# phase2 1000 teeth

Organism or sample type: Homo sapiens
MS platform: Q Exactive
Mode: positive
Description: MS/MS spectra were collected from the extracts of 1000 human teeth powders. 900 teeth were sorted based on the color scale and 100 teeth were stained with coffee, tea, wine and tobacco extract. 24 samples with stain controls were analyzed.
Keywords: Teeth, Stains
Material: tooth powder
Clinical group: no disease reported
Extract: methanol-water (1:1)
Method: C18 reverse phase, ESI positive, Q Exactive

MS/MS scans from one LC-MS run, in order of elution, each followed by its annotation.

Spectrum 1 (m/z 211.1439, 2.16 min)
peaks = [(80.0497, 3), (86.0965, 12, "C5H12N+"), (94.0287, 6, "C5H4NO+"), (97.0649, 3), (98.0599, 7, "C5H8NO+"), (101.0598, 4), (112.0756, 100, "C6H10NO+ (C5H9NO lost)"), (114.0914, 3), (118.0862, 9, "C5H12NO2+ (C6H7N lost)"), (127.0864, 10, "C6H11N2O+ (C5H8O lost)"), (140.0705, 40, "C7H10NO2+ (C4H9N lost)"), (151.0863, 3), (165.1024, 3), (166.1225, 4), (183.1492, 4, "C10H19N2O+ (CO lost)"), (193.0973, 5), (193.1337, 4), (211.1444, 41, "C11H19N2O2+ (precursor)")]
-> C11H19N2O2+; most likely C11H18N2O2 as [M+H]+. No structure assigned.
Candidates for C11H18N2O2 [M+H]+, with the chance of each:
- 0.14 Cyclo(proline-leucine), CC(C)CC1NC(=O)C2CCCN2C1=O
- 0.04 3-methyl-N-(2-oxoazepan-3-yl)but-2-enamide, CC(C)=CC(=O)NC1CCCCNC1=O
- 0.82 not listed

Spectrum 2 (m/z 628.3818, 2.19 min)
peaks = [(84.0808, 56, "C5H10N+"), (86.0601, 58, "C4H8NO+"), (86.0964, 68, "C5H12N+"), (115.0863, 32, "C5H11N2O+"), (116.0708, 28, "C5H10NO2+"), (120.0812, 38, "C8H10N+"), (127.0867, 68, "C6H11N2O+"), (129.1022, 100, "C6H13N2O+"), (155.0811, 43, "C7H11N2O2+"), (159.0916, 26, "C10H11N2+"), (171.0766, 61, "C7H11N2O3+"), (228.1710, 35, "C11H22N3O2+"), (256.1667, 30), (285.1231, 44, "C16H17N2O3+"), (302.1497, 26, "C16H20N3O3+"), (442.2444, 42, "C23H32N5O4+"), (513.3200, 39), (628.3796, 39, "C32H50N7O6+ (precursor)")]
-> C32H50N7O6+; most likely C32H49N7O6 as [M+H]+. No structure assigned. Class: Polypeptides.

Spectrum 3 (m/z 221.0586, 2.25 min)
peaks = [(107.0602, 1), (108.0680, 4), (169.0632, 1), (185.0820, 14, "C10H9N4+ (HCl lost)"), (186.0898, 39, "C10H10N4+•"), (221.0587, 100, "C10H10ClN4+ (precursor)")]
-> C10H10ClN4+; most likely C10H9ClN4 as [M+H]+. No structure assigned.
Candidates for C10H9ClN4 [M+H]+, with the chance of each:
- 0.23 4-N-(6-chloropyridazin-3-yl)benzene-1,4-diamine, Nc1ccc(Nc2ccc(Cl)nn2)cc1
- 0.04 4-N-(5-chloropyrimidin-2-yl)benzene-1,4-diamine, Nc1ccc(Nc2ncc(Cl)cn2)cc1
- 0.03 Nc1ccc(Nc2nccc(Cl)n2)cc1 (in silico)
- 0.70 not listed

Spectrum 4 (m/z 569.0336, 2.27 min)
peaks = [(86.0600, 8, "C4H8NO+"), (86.0965, 15, "C5H12N+"), (92.0495, 2), (108.0443, 25, "C6H6NO+"), (110.0602, 2), (110.0715, 8, "C5H8N3+"), (115.0868, 3), (120.0808, 21, "C8H10N+"), (127.0867, 7, "C6H11N2O+"), (129.1023, 2), (130.0168, 2), (136.0760, 3), (155.0817, 4, "C7H11N2O2+"), (156.0113, 100), (171.0760, 6), (181.0971, 4), (285.0202, 77)]
-> Composition C20H19Cl2N8O4S2+; not identified further.

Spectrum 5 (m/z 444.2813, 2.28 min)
peaks = [(86.0602, 3), (86.0965, 100, "C5H12N+"), (101.0708, 3), (110.0713, 2), (115.0866, 9, "C5H11N2O+"), (120.0808, 3), (132.1019, 6, "C6H14NO2+"), (143.0815, 13, "C6H11N2O2+"), (143.1179, 8, "C7H15N2O+"), (171.1126, 12, "C8H15N2O2+"), (183.1491, 2), (185.1285, 2), (189.1233, 14, "C8H17N2O3+"), (211.1439, 8, "C11H19N2O2+"), (242.1490, 4), (256.1650, 10, "C12H22N3O3+"), (302.2072, 14, "C14H28N3O4+"), (313.1870, 4, "C14H25N4O4+")]
-> C20H38N5O6+; most likely C20H37N5O6 as [M+H]+. No structure assigned. Class: Polypeptides.

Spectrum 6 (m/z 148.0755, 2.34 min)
peaks = [(103.0542, 15, "C8H7+ (CH3NO lost)"), (105.0698, 5, "C8H9+ (HNCO lost)"), (131.0491, 100, "C9H7O+ (NH3 lost)"), (148.0756, 43, "C9H10NO+ (precursor)")]
-> Composition C9H10NO+; not identified further. Class: Cinnamic acids and derivatives.

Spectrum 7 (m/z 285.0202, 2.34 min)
peaks = [(92.0493, 4, "C6H6N+"), (108.0443, 35, "C6H6NO+"), (110.0599, 2, "C6H8NO+"), (130.0166, 4, "C4H5ClN3+"), (156.0112, 100, "C6H6NO2S+"), (285.0203, 17, "C10H10ClN4O2S+ (precursor)")]
-> Neutral formula C10H9ClN4O2S ([M+H]+); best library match Sulfachloropyridazine, SMILES Nc1ccc(S(=O)(=O)Nc2ccc(Cl)nn2)cc1.

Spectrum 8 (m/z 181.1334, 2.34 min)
peaks = [(111.0552, 2, "C5H7N2O+ (C5H10 lost)"), (111.9683, 3), (114.0915, 6, "C6H12NO+ (C4H5N lost)"), (121.1013, 3, "C9H13+ (CH4N2O lost)"), (122.0602, 1, "C7H8NO+ (C3H9N lost)"), (122.0964, 9, "C8H12N+ (C2H5NO lost)"), (125.0710, 14, "C6H9N2O+ (C4H8 lost)"), (129.9790, 2), (138.0784, 4, "C7H10N2O+•"), (138.1280, 2, "C9H16N+ (HNCO lost)"), (139.0753, 3), (139.0865, 4, "C7H11N2O+ (C3H6 lost)"), (139.1228, 5, "C8H15N2+ (C2H2O lost)"), (153.1023, 2, "C8H13N2O+ (C2H4 lost)"), (153.1388, 2, "C9H17N2+ (CO lost)"), (164.1066, 3, "C10H14NO+ (NH3 lost)"), (164.1437, 2), (181.1335, 100, "C10H17N2O+ (precursor)")]
-> C10H17N2O+; most likely C10H16N2O as [M+H]+. No structure assigned.
